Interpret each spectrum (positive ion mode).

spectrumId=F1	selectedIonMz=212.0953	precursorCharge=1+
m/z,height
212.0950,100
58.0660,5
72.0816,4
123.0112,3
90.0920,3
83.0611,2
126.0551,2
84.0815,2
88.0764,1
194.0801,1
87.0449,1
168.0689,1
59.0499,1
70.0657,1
Composition C7H18NO4S+; not identified further. tR 8.4 min.
Fragment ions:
  58.0660 C3H8N+
  59.0499 C3H7O+
  70.0657 C4H8N+
  72.0816 C4H10N+
  84.0815 C5H10N+
  87.0449 C4H7O2+
  88.0764 C4H10NO+
  90.0920 C4H12NO+
  123.0112 C3H7O3S+
  126.0551 C6H8NO2+
  168.0689 C5H14NO3S+
  212.0950 C7H18NO4S+ (precursor)
Structure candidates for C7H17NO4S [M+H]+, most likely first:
  C[N+](C)(CCO)CCCS(=O)(=O)[O-] 0.30
  none of these 0.70

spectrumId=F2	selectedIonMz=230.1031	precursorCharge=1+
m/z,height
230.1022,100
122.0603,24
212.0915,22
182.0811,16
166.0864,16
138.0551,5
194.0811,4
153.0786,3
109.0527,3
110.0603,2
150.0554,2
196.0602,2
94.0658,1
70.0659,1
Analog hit: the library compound | OCC(O)CNc1ccc(O)cc1 | [M+H]+ | delta +46.0055 | +CH2O2. That gives C10H15NO5 ([M+H]+). The formula is firmer than the structure. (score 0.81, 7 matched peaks). tR 9.0 min.
Fragment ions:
  109.0527 C6H7NO+•
  110.0603 C6H8NO+
  122.0603 C7H8NO+
  138.0551 C7H8NO2+
  166.0864 C9H12NO2+
  182.0811 C9H12NO3+
  194.0811 C10H12NO3+
  212.0915 C10H14NO4+
  230.1022 C10H16NO5+ (precursor)

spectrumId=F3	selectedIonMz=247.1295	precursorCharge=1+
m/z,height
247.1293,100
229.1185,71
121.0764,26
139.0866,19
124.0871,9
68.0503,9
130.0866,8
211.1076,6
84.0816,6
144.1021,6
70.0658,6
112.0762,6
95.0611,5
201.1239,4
Likely formula C10H18N2O5 ([M+H]+, ion C10H19N2O5+). tR 8.7 min.
Fragment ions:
  68.0503 C4H6N+
  70.0658 C4H8N+
  84.0816 C5H10N+
  95.0611 C5H7N2+
  112.0762 C6H10NO+
  121.0764 C7H9N2+
  130.0866 C6H12NO2+
  139.0866 C7H11N2O+
  144.1021 C7H14NO2+
  201.1239 C9H17N2O3+
  211.1076 C10H15N2O3+
  229.1185 C10H17N2O4+
  247.1293 C10H19N2O5+ (precursor)

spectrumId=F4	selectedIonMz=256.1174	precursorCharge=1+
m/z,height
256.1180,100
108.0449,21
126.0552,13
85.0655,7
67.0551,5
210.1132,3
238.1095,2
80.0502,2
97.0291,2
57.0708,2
Composition C12H18NO5+; not identified further. tR 8.5 min.
Fragment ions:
  57.0708 C4H9+
  67.0551 C5H7+
  80.0502 C5H6N+
  85.0655 C5H9O+
  97.0291 C5H5O2+
  108.0449 C6H6NO+
  126.0552 C6H8NO2+
  210.1132 C11H16NO3+
  256.1180 C12H18NO5+ (precursor)

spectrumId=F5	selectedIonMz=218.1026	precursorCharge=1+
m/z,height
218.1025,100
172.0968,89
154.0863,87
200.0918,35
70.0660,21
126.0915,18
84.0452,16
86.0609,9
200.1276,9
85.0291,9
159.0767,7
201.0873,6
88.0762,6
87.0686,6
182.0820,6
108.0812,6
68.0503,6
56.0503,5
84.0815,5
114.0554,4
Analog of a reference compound (CCNC(CCC(=O)O)C(=O)O); mass difference +42.0106, +C2H2O. That gives C9H15NO5 ([M+H]+). The link is tentative. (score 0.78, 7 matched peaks). tR 8.4 min.
Fragment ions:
  84.0452 C4H6NO+
  84.0815 C5H10N+
  85.0291 C4H5O2+
  126.0915 C7H12NO+
  154.0863 C8H12NO2+
  172.0968 C8H14NO3+
  200.0918 C9H14NO4+
  218.1025 C9H16NO5+ (precursor)

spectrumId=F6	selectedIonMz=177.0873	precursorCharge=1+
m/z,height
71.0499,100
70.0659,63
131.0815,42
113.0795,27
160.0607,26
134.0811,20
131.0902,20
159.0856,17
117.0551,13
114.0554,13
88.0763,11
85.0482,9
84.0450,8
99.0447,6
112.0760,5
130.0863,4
Likely formula C6H12N2O4 ([M+H]+, ion C6H13N2O4+). tR 8.8 min.
Fragment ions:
  70.0659 C4H8N+
  71.0499 C4H7O+
  84.0450 C4H6NO+
  88.0763 C4H10NO+
  99.0447 C5H7O2+
  114.0554 C5H8NO2+
  117.0551 C5H9O3+
  131.0815 C5H11N2O2+
  134.0811 C5H12NO3+
  160.0607 C6H10NO4+
Structure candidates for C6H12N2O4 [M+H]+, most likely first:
  NC(=O)OCCCC(N)C(=O)O (in silico) 0.14
  5-(carbamoylamino)-2-hydroxypentanoic acid, NC(=O)NCCCC(O)C(=O)O (in silico) 0.09
  none of these 0.77

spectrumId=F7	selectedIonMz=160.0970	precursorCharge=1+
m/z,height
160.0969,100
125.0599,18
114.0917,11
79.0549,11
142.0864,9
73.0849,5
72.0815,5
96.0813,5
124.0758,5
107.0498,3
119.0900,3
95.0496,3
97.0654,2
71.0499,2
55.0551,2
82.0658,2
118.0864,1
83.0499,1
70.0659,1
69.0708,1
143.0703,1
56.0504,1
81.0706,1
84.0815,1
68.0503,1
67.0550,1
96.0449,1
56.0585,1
Composition C7H14NO3+; not identified further. tR 9.0 min.
Fragment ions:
  55.0551 C4H7+
  56.0504 C3H6N+
  67.0550 C5H7+
  68.0503 C4H6N+
  69.0708 C5H9+
  70.0659 C4H8N+
  71.0499 C4H7O+
  72.0815 C4H10N+
  79.0549 C6H7+
  81.0706 C6H9+
  82.0658 C5H8N+
  83.0499 C5H7O+
  84.0815 C5H10N+
  95.0496 C6H7O+
  96.0449 C5H6NO+
  96.0813 C6H10N+
  97.0654 C6H9O+
  107.0498 C7H7O+
  114.0917 C6H12NO+
  118.0864 C5H12NO2+
  124.0758 C7H10NO+
  125.0599 C7H9O2+
  142.0864 C7H12NO2+
  143.0703 C7H11O3+
  160.0969 C7H14NO3+ (precursor)

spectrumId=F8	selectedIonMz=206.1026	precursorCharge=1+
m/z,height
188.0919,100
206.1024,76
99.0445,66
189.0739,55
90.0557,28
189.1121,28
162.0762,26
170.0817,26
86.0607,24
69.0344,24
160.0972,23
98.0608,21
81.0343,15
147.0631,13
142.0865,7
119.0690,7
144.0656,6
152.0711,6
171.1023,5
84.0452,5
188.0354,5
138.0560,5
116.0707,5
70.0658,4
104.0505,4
Composition C8H16NO5+; not identified further. tR 8.7 min.
Fragment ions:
  69.0344 C4H5O+
  70.0658 C4H8N+
  81.0343 C5H5O+
  84.0452 C4H6NO+
  86.0607 C4H8NO+
  90.0557 C3H8NO2+
  98.0608 C5H8NO+
  99.0445 C5H7O2+
  104.0505 C7H6N+
  116.0707 C5H10NO2+
  138.0560 C7H8NO2+
  142.0865 C7H12NO2+
  144.0656 C6H10NO3+
  152.0711 C8H10NO2+
  160.0972 C7H14NO3+
  162.0762 C6H12NO4+
  170.0817 C8H12NO3+
  188.0919 C8H14NO4+
  206.1024 C8H16NO5+ (precursor)

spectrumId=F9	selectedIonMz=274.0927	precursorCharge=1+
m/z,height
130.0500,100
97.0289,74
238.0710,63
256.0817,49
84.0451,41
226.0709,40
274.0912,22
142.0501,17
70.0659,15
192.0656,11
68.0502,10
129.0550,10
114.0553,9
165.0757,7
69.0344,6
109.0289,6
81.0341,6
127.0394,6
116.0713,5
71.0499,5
Composition C11H16NO7+; not identified further. tR 8.7 min.
Fragment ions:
  68.0502 C4H6N+
  69.0344 C4H5O+
  70.0659 C4H8N+
  71.0499 C4H7O+
  81.0341 C5H5O+
  84.0451 C4H6NO+
  97.0289 C5H5O2+
  109.0289 C6H5O2+
  114.0553 C5H8NO2+
  116.0713 C5H10NO2+
  127.0394 C6H7O3+
  129.0550 C6H9O3+
  130.0500 C5H8NO3+
  142.0501 C6H8NO3+
  165.0757 C6H13O5+
  192.0656 C10H10NO3+
  226.0709 C10H12NO5+
  238.0710 C11H12NO5+
  256.0817 C11H14NO6+
  274.0912 C11H16NO7+ (precursor)
Structure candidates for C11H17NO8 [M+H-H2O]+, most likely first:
  N-Fructosyl pyroglutamate, O=C(O)C1CCC(=O)N1CC1(O)OC(CO)C(O)C1O 0.12
  O=C(O)C1CCC(=O)N1CC1(O)OCC(O)C(O)C1O 0.07
  O=C(CN1C(=O)CCC1C(=O)O)C(O)C(O)C(O)CO 0.04
  none of these 0.77

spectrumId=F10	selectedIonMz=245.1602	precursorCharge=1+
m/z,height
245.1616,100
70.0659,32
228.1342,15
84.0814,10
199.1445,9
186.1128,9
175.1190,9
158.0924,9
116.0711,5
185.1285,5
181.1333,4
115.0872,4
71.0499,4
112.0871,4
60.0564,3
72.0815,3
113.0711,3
Tentative: C4:0 N-Acyl Arginine (C10H20N4O3, [M+H]+), OC(=O)C(CCCN=C(N)N)NC(=O)CCC, or a close isomer. tR 8.9 min.
Fragment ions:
  70.0659 C4H8N+
  71.0499 C4H7O+
  72.0815 C4H10N+
  112.0871 C5H10N3+
  113.0711 C5H9N2O+
  115.0872 C5H11N2O+
  116.0711 C5H10NO2+
  158.0924 C6H12N3O2+
  175.1190 C6H15N4O2+
  185.1285 C9H17N2O2+
  186.1128 C9H16NO3+
  228.1342 C10H18N3O3+
  245.1616 C10H21N4O3+ (precursor)

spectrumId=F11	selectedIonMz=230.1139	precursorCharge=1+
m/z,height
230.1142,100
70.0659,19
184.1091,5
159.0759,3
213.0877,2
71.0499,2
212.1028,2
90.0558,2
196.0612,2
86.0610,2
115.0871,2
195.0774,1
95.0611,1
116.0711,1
Composition C9H16N3O4+; not identified further. tR 8.5 min.
Fragment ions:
  70.0659 C4H8N+
  71.0499 C4H7O+
  86.0610 C4H8NO+
  90.0558 C3H8NO2+
  95.0611 C5H7N2+
  115.0871 C5H11N2O+
  116.0711 C5H10NO2+
  159.0759 C6H11N2O3+
  184.1091 C8H14N3O2+
  195.0774 C9H11N2O3+
  212.1028 C9H14N3O3+
  213.0877 C9H13N2O4+
  230.1142 C9H16N3O4+ (precursor)

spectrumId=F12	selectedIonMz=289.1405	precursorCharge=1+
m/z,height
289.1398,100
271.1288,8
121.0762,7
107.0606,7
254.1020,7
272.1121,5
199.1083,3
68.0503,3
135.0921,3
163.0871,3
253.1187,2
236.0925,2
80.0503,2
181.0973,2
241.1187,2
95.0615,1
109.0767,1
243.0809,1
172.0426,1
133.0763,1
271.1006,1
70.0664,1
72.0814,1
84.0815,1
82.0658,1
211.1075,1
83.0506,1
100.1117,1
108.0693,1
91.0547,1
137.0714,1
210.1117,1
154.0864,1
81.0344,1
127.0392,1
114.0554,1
Tentative composition C12H21N2O6+. tR 8.6 min.
Fragment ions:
  68.0503 C4H6N+
  72.0814 C4H10N+
  80.0503 C5H6N+
  81.0344 C5H5O+
  82.0658 C5H8N+
  84.0815 C5H10N+
  91.0547 C7H7+
  95.0615 C5H7N2+
  100.1117 C6H14N+
  107.0606 C6H7N2+
  109.0767 C6H9N2+
  114.0554 C5H8NO2+
  121.0762 C7H9N2+
  127.0392 C6H7O3+
  133.0763 C8H9N2+
  135.0921 C8H11N2+
  137.0714 C7H9N2O+
  154.0864 C8H12NO2+
  163.0871 C9H11N2O+
  181.0973 C9H13N2O2+
  199.1083 C9H15N2O3+
  210.1117 C11H16NO3+
  211.1075 C10H15N2O3+
  236.0925 C12H14NO4+
  241.1187 C11H17N2O4+
  253.1187 C12H17N2O4+
  254.1020 C12H16NO5+
  271.1288 C12H19N2O5+
  272.1121 C12H18NO6+
  289.1398 C12H21N2O6+ (precursor)

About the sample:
Sample origin: Homo sapiens
Acquired on: Thermo Q Exactive HF hybrid Orbitrap
Preparation in this study: Stool polar metabolite extraction at 10 mg/mL; HILIC (SeQuant ZIC-pHILIC) LC-MS/MS on Thermo Q Exactive HF with data-dependent acquisition.
Material: feces
Clinical group: not peanut allergic (tolerant)
Sample: chromatography: HILIC; SeQuant ZIC-pHILIC (150 x 2.1 mm,5um); allergic infant: Tolerant 8 yrs
Study: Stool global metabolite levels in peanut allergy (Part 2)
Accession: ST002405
